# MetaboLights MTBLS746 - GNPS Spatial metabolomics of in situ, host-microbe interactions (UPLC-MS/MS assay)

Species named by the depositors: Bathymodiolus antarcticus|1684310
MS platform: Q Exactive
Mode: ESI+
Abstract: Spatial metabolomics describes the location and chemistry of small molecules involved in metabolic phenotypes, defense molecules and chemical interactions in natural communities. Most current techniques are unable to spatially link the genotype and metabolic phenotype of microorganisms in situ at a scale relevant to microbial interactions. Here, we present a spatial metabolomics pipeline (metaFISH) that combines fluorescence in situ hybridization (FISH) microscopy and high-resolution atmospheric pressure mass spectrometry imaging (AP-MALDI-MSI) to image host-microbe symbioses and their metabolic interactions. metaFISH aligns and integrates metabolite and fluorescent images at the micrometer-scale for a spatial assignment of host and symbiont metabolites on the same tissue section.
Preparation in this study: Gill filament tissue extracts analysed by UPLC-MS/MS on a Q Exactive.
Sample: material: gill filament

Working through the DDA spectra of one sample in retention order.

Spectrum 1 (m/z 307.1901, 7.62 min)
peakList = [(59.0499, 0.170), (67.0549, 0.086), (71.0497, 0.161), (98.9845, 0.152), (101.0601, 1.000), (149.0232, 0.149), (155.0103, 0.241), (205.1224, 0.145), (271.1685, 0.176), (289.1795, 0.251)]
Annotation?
The ion is C18H27O4+. (p = 0.96).
Peak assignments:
- 59.0499 C3H7O+
- 67.0549 C5H7+
- 71.0497 C4H7O+
- 101.0601 C5H9O2+
- 149.0232 C8H5O3+
- 205.1224 C13H17O2+
- 289.1795 C18H25O3+ (loss of H2O)

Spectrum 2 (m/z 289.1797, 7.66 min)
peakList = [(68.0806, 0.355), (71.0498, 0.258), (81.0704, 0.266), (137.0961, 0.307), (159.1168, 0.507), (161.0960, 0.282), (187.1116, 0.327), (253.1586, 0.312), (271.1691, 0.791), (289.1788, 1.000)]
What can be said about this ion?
The ion is C18H25O3+. (p = 0.99) Co-elutes with 1, which gives this ion as a fragment: possibly formed in the source.
Peak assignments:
- 71.0498 C4H7O+
- 81.0704 C6H9+
- 137.0961 C9H13O+
- 159.1168 C12H15+
- 161.0960 C11H13O+
- 187.1116 C13H15O+
- 253.1586 C18H21O+ (loss of 2 H2O)
- 271.1691 C18H23O2+ (loss of H2O)
- 289.1788 C18H25O3+ precursor

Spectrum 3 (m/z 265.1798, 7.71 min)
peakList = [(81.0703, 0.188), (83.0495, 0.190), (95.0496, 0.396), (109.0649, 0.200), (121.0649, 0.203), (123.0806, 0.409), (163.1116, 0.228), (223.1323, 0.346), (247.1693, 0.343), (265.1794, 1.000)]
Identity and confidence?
The ion is C16H25O3+. (p = 1.00).
Peak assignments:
- 81.0703 C6H9+
- 83.0495 C5H7O+
- 95.0496 C6H7O+
- 109.0649 C7H9O+
- 121.0649 C8H9O+
- 123.0806 C8H11O+
- 163.1116 C11H15O+
- 247.1693 C16H23O2+ (loss of H2O)
- 265.1794 C16H25O3+ precursor

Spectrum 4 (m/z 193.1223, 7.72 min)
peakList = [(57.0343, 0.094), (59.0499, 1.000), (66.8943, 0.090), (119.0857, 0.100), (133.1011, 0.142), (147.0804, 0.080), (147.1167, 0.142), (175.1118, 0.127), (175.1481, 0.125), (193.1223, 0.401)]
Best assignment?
The ion is C12H17O2+. (p = 0.99).
Peak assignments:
- 57.0343 C3H5O+
- 59.0499 C3H7O+
- 119.0857 C9H11+ (loss of C3H6O2)
- 133.1011 C10H13+ (loss of C2H4O2)
- 147.0804 C10H11O+ (loss of C2H6O)
- 147.1167 C11H15+ (loss of CH2O2)
- 175.1118 C12H15O+ (loss of H2O)
- 193.1223 C12H17O2+ precursor

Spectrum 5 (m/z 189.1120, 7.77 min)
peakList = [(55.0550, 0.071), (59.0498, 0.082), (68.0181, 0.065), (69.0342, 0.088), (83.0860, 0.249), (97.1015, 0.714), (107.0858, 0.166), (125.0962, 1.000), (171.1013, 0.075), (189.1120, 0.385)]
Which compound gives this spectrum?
The ion is C9H17O4+. (p = 1.00).
Peak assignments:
- 55.0550 C4H7+
- 59.0498 C3H7O+
- 69.0342 C4H5O+
- 83.0860 C6H11+
- 97.1015 C7H13+ (loss of C2H4O4)
- 107.0858 C8H11+ (loss of CH6O4)
- 125.0962 C8H13O+ (loss of CH2O2 + H2O)
- 171.1013 C9H15O3+ (loss of H2O)
- 189.1120 C9H17O4+ precursor

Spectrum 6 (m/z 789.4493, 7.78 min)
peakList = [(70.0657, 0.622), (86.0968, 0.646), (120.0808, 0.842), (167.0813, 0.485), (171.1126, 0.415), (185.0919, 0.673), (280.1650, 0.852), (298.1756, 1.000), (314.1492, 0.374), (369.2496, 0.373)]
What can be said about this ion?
Ion C38H61N8O10+, likely [M+H]+ of C38H60N8O10; structure open. (p = 0.90).
Peak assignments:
- 70.0657 C4H8N+
- 86.0968 C5H12N+
- 120.0808 C8H10N+
- 167.0813 C8H11N2O2+
- 171.1126 C8H15N2O2+
- 185.0919 C8H13N2O3+
- 280.1650 C12H20N6O2+•
- 298.1756 C12H22N6O3+•
- 314.1492 C15H18N6O2+•

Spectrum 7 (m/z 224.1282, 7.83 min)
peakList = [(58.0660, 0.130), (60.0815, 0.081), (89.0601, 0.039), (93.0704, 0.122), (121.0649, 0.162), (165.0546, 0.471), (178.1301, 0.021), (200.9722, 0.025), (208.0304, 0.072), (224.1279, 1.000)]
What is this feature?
The ion is C12H18NO3+. (p = 1.00).
Peak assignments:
- 58.0660 C3H8N+
- 60.0815 C3H10N+
- 93.0704 C7H9+
- 121.0649 C8H9O+
- 165.0546 C9H9O3+ (loss of C3H9N)
- 224.1279 C12H18NO3+ precursor

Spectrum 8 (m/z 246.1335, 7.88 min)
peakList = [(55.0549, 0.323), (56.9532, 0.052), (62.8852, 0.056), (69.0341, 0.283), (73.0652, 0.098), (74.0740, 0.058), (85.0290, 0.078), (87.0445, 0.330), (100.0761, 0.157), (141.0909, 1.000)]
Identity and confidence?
The ion is C11H20NO5+. (p = 1.00).
Peak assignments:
- 55.0549 C4H7+
- 69.0341 C4H5O+
- 73.0652 C4H9O+
- 85.0290 C4H5O2+
- 87.0445 C4H7O2+
- 141.0909 C8H13O2+

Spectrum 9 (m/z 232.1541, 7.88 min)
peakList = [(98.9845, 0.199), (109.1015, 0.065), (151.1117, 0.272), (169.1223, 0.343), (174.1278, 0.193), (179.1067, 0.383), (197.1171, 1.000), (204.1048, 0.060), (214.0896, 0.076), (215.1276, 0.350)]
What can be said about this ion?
The ion is C11H22NO4+. (p = 1.00).
Peak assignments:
- 109.1015 C8H13+
- 151.1117 C10H15O+ (loss of CH7NO3)
- 169.1223 C10H17O2+ (loss of CH5NO2)
- 179.1067 C11H15O2+ (loss of 2 H2O + NH3)
- 197.1171 C11H17O3+ (loss of H2O + NH3)
- 215.1276 C11H19O4+ (loss of NH3)

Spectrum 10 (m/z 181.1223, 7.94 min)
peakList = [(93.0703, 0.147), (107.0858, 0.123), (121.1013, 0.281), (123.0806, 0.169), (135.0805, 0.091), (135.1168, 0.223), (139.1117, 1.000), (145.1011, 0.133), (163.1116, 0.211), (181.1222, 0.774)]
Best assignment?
The ion is C11H17O2+. (p = 1.00).
Peak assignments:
- 93.0703 C7H9+ (loss of C4H8O2)
- 107.0858 C8H11+ (loss of C3H6O2)
- 121.1013 C9H13+ (loss of C2H4O2)
- 123.0806 C8H11O+ (loss of C3H6O)
- 135.0805 C9H11O+ (loss of C2H6O)
- 135.1168 C10H15+ (loss of CH2O2)
- 139.1117 C9H15O+ (loss of C2H2O)
- 145.1011 C11H13+ (loss of 2 H2O)
- 163.1116 C11H15O+ (loss of H2O)
- 181.1222 C11H17O2+ precursor

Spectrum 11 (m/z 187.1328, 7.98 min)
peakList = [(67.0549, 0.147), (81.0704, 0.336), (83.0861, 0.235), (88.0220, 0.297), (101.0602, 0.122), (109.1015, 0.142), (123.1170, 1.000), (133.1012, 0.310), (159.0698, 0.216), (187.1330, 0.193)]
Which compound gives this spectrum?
The ion is C10H19O3+. (p = 1.00).
Peak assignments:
- 67.0549 C5H7+
- 81.0704 C6H9+
- 83.0861 C6H11+
- 101.0602 C5H9O2+ (loss of C5H10O)
- 109.1015 C8H13+ (loss of C2H6O3)
- 123.1170 C9H15+ (loss of CH2O2 + H2O)
- 133.1012 C10H13+ (loss of 3 H2O)
- 187.1330 C10H19O3+ precursor

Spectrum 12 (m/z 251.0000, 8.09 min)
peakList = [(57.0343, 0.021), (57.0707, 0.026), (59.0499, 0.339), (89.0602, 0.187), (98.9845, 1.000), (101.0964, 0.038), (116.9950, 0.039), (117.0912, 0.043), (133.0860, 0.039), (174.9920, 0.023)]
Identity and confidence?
Unassigned.

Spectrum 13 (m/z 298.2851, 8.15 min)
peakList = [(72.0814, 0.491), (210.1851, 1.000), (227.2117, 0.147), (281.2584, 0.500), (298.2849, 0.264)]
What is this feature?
Ion C17H36N3O+, likely [M+H]+ of C17H35N3O; structure open. (p = 0.94).
Peak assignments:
- 72.0814 C4H10N+
- 210.1851 C13H24NO+ (loss of C4H12N2)
- 227.2117 C13H27N2O+ (loss of C4H9N)
- 281.2584 C17H33N2O+ (loss of NH3)
- 298.2849 C17H36N3O+ precursor

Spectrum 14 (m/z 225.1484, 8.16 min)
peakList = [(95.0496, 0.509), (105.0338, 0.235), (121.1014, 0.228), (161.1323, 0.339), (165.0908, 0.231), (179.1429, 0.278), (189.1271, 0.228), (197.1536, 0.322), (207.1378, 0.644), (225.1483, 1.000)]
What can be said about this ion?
The ion is C13H21O3+. (p = 0.99).
Peak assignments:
- 95.0496 C6H7O+
- 105.0338 C7H5O+
- 121.1014 C9H13+
- 161.1323 C12H17+ (loss of CH2O2 + H2O)
- 165.0908 C10H13O2+ (loss of C3H8O)
- 179.1429 C12H19O+ (loss of CH2O2)
- 189.1271 C13H17O+ (loss of 2 H2O)
- 197.1536 C12H21O2+ (loss of CO)
- 207.1378 C13H19O2+ (loss of H2O)
- 225.1483 C13H21O3+ precursor

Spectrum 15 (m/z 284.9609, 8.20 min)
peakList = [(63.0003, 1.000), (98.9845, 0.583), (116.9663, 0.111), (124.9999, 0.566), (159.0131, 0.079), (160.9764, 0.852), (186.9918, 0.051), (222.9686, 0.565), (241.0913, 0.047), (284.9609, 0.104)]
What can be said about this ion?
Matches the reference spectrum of Tris(2-chloroethyl) phosphate. Formula C6H12Cl3O4P, ion [M+H]+, structure O=P(OCCCl)(OCCCl)OCCCl.

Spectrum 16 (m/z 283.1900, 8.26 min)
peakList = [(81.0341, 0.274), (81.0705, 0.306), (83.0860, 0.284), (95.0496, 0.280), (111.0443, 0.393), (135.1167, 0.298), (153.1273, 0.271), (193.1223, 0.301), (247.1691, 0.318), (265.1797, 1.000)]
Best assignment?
Ion C16H27O4+, likely [M+H]+ of C16H26O4; structure open. (p = 0.91).
Peak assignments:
- 81.0341 C5H5O+
- 81.0705 C6H9+
- 83.0860 C6H11+
- 95.0496 C6H7O+
- 111.0443 C6H7O2+
- 135.1167 C10H15+
- 153.1273 C10H17O+
- 193.1223 C12H17O2+ (loss of C4H10O2)
- 247.1691 C16H23O2+ (loss of 2 H2O)
- 265.1797 C16H25O3+ (loss of H2O)

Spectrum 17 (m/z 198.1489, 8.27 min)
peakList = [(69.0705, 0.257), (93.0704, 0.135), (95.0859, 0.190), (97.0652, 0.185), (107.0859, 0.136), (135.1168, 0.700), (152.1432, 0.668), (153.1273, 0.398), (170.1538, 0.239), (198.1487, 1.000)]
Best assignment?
The ion is C11H20NO2+. (p = 1.00).
Peak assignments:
- 69.0705 C5H9+
- 93.0704 C7H9+
- 95.0859 C7H11+
- 97.0652 C6H9O+
- 107.0859 C8H11+ (loss of C3H9NO2)
- 135.1168 C10H15+ (loss of CH5NO2)
- 152.1432 C10H18N+ (loss of CH2O2)
- 153.1273 C10H17O+ (loss of CH3NO)
- 170.1538 C10H20NO+ (loss of CO)
- 198.1487 C11H20NO2+ precursor

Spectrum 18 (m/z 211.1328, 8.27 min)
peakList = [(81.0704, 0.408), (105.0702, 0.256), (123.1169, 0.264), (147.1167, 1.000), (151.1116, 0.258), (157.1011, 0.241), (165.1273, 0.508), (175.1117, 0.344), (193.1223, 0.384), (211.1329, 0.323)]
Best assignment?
The ion is C12H19O3+. (p = 1.00).
Peak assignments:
- 81.0704 C6H9+
- 105.0702 C8H9+
- 123.1169 C9H15+ (loss of C3H4O3)
- 147.1167 C11H15+ (loss of CH2O2 + H2O)
- 151.1116 C10H15O+ (loss of C2H4O2)
- 157.1011 C12H13+ (loss of 3 H2O)
- 165.1273 C11H17O+ (loss of CH2O2)
- 175.1117 C12H15O+ (loss of 2 H2O)
- 193.1223 C12H17O2+ (loss of H2O)
- 211.1329 C12H19O3+ precursor

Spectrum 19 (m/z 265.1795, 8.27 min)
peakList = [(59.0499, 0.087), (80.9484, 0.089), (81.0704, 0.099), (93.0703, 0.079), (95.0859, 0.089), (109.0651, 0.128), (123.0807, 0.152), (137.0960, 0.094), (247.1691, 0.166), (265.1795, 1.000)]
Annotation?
The ion is C16H25O3+. (p = 1.00) Co-elutes with 16, which gives this ion as a fragment: possibly formed in the source.
Peak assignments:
- 59.0499 C3H7O+
- 81.0704 C6H9+
- 93.0703 C7H9+
- 95.0859 C7H11+
- 109.0651 C7H9O+
- 123.0807 C8H11O+
- 137.0960 C9H13O+
- 247.1691 C16H23O2+ (loss of H2O)
- 265.1795 C16H25O3+ precursor

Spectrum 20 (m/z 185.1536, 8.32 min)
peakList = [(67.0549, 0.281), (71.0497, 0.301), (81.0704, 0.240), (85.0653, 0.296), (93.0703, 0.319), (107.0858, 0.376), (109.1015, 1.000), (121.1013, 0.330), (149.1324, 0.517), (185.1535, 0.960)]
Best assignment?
Ion C11H21O2+, likely [M+H]+ of C11H20O2; structure open. (p = 0.92).
Peak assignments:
- 67.0549 C5H7+
- 71.0497 C4H7O+
- 81.0704 C6H9+
- 85.0653 C5H9O+
- 93.0703 C7H9+ (loss of C4H12O2)
- 107.0858 C8H11+ (loss of C3H10O2)
- 109.1015 C8H13+ (loss of C3H8O2)
- 121.1013 C9H13+ (loss of C2H8O2)
- 149.1324 C11H17+ (loss of 2 H2O)
- 185.1535 C11H21O2+ precursor

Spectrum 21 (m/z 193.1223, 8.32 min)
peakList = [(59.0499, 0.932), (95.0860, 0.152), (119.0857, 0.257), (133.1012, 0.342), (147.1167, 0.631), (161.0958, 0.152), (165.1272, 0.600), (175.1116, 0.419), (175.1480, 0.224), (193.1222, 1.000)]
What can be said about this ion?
The ion is C12H17O2+. (p = 0.99).
Peak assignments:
- 59.0499 C3H7O+
- 95.0860 C7H11+ (loss of C5H6O2)
- 119.0857 C9H11+ (loss of C3H6O2)
- 133.1012 C10H13+ (loss of C2H4O2)
- 147.1167 C11H15+ (loss of CH2O2)
- 161.0958 C11H13O+ (loss of CH4O)
- 165.1272 C11H17O+ (loss of CO)
- 175.1116 C12H15O+ (loss of H2O)
- 193.1222 C12H17O2+ precursor

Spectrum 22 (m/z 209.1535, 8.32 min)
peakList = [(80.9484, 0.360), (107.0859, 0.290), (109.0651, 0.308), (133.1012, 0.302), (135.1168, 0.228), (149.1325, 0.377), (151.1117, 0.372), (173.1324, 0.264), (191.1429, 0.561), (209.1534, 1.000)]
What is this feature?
The ion is C13H21O2+. (p = 1.00).
Possible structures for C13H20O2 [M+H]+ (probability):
- CC(=O)C=CC12OC1(C)CCCC2(C)C: 0.11
- 3,3,5-trimethyl-4-[(E)-3-oxobut-1-enyl]cyclohexan-1-one, CC(=O)C=CC1C(C)CC(=O)CC1(C)C: 0.03
- not listed: 0.86
Peak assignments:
- 107.0859 C8H11+
- 109.0651 C7H9O+
- 133.1012 C10H13+ (loss of C3H8O2)
- 135.1168 C10H15+ (loss of C3H6O2)
- 149.1325 C11H17+ (loss of C2H4O2)
- 151.1117 C10H15O+ (loss of C3H6O)
- 173.1324 C13H17+ (loss of 2 H2O)
- 191.1429 C13H19O+ (loss of H2O)
- 209.1534 C13H21O2+ precursor

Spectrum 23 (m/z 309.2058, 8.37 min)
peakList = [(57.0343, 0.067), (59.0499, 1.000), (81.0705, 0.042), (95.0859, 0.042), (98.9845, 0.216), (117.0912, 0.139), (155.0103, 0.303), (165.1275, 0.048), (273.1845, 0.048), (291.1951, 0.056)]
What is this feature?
The ion is C18H29O4+. (p = 0.99).
Peak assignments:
- 57.0343 C3H5O+
- 59.0499 C3H7O+
- 81.0705 C6H9+
- 95.0859 C7H11+
- 117.0912 C6H13O2+
- 165.1275 C11H17O+
- 273.1845 C18H25O2+ (loss of 2 H2O)
- 291.1951 C18H27O3+ (loss of H2O)

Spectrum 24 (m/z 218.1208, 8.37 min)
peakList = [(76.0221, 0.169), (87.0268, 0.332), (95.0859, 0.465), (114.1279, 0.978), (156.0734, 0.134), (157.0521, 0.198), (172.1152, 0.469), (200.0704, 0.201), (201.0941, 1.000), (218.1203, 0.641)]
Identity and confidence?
Ion C10H20NO2S+, likely [M+H]+ of C10H19NO2S; structure open. Class: Carboxylic acids and derivatives. (p = 0.97).
Possible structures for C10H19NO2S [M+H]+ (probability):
- 2-hexyl-1,3-thiazolidine-4-carboxylic acid, CCCCCCC1NC(C(=O)O)CS1: 0.38
- not listed: 0.62
Peak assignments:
- 76.0221 C2H6NS+
- 87.0268 C4H7S+
- 95.0859 C7H11+
- 114.1279 C7H16N+
- 172.1152 C9H18NS+ (loss of CH2O2)
- 201.0941 C10H17O2S+ (loss of NH3)
- 218.1203 C10H20NO2S+ precursor

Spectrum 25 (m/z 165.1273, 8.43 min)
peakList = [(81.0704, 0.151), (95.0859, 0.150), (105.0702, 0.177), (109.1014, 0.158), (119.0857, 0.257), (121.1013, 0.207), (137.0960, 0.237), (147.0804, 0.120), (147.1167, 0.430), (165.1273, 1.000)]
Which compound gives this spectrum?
The ion is C11H17O+. (p = 1.00).
Peak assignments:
- 81.0704 C6H9+ (loss of C5H8O)
- 95.0859 C7H11+ (loss of C4H6O)
- 105.0702 C8H9+ (loss of C3H8O)
- 109.1014 C8H13+ (loss of C3H4O)
- 119.0857 C9H11+ (loss of C2H6O)
- 121.1013 C9H13+ (loss of C2H4O)
- 137.0960 C9H13O+ (loss of C2H4)
- 147.1167 C11H15+ (loss of H2O)
- 165.1273 C11H17O+ precursor

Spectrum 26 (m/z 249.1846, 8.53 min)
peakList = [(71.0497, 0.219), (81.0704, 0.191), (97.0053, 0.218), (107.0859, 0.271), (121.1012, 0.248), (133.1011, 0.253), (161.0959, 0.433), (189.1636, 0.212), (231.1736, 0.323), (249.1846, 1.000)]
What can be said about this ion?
The ion is C16H25O2+. (p = 1.00).
Peak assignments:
- 71.0497 C4H7O+
- 81.0704 C6H9+
- 107.0859 C8H11+
- 121.1012 C9H13+
- 133.1011 C10H13+
- 161.0959 C11H13O+ (loss of C5H12O)
- 189.1636 C14H21+ (loss of C2H4O2)
- 249.1846 C16H25O2+ precursor

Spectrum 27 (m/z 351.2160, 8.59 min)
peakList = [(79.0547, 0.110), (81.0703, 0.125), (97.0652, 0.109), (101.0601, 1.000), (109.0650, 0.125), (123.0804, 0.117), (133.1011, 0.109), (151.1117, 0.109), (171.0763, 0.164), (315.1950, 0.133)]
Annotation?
The ion is C20H31O5+. (p = 0.99).
Peak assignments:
- 79.0547 C6H7+
- 81.0703 C6H9+
- 97.0652 C6H9O+
- 101.0601 C5H9O2+
- 109.0650 C7H9O+
- 123.0804 C8H11O+
- 133.1011 C10H13+
- 151.1117 C10H15O+

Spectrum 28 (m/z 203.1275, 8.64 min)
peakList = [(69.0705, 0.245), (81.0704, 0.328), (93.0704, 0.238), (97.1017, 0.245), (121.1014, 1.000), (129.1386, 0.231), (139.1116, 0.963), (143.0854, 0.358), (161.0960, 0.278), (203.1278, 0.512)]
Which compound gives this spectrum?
Ion C10H19O4+, likely [M+H]+ of C10H18O4; structure open. (p = 0.91).
Possible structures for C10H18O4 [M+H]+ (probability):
- Sebacic acid, O=C(O)CCCCCCCCC(=O)O: 0.20
- not listed: 0.80
Peak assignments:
- 69.0705 C5H9+
- 81.0704 C6H9+
- 93.0704 C7H9+
- 97.1017 C7H13+
- 121.1014 C9H13+ (loss of CH6O4)
- 139.1116 C9H15O+ (loss of CH2O2 + H2O)
- 203.1278 C10H19O4+ precursor

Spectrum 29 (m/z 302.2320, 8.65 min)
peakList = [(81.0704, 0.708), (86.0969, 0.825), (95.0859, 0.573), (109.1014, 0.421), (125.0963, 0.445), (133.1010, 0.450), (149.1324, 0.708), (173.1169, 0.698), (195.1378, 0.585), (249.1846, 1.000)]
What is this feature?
The ion is C16H32NO4+. (p = 0.94).
Peak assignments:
- 81.0704 C6H9+
- 95.0859 C7H11+
- 109.1014 C8H13+
- 125.0963 C8H13O+
- 133.1010 C10H13+
- 149.1324 C11H17+
- 173.1169 C9H17O3+
- 249.1846 C16H25O2+ (loss of 2 H2O + NH3)

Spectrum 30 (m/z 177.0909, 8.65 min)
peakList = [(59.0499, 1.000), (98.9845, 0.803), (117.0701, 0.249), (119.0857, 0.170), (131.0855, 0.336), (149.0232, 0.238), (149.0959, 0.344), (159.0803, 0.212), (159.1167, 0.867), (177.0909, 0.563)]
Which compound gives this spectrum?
The ion is C11H13O2+. (p = 1.00).
Possible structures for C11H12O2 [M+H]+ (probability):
- Cinnamyl acetate, CC(=O)OCC=Cc1ccccc1: 0.19
- not listed: 0.81
Peak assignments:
- 59.0499 C3H7O+
- 117.0701 C9H9+ (loss of C2H4O2)
- 119.0857 C9H11+ (loss of C2H2O2)
- 131.0855 C10H11+ (loss of CH2O2)
- 149.0959 C10H13O+ (loss of CO)
- 159.0803 C11H11O+ (loss of H2O)
- 177.0909 C11H13O2+ precursor
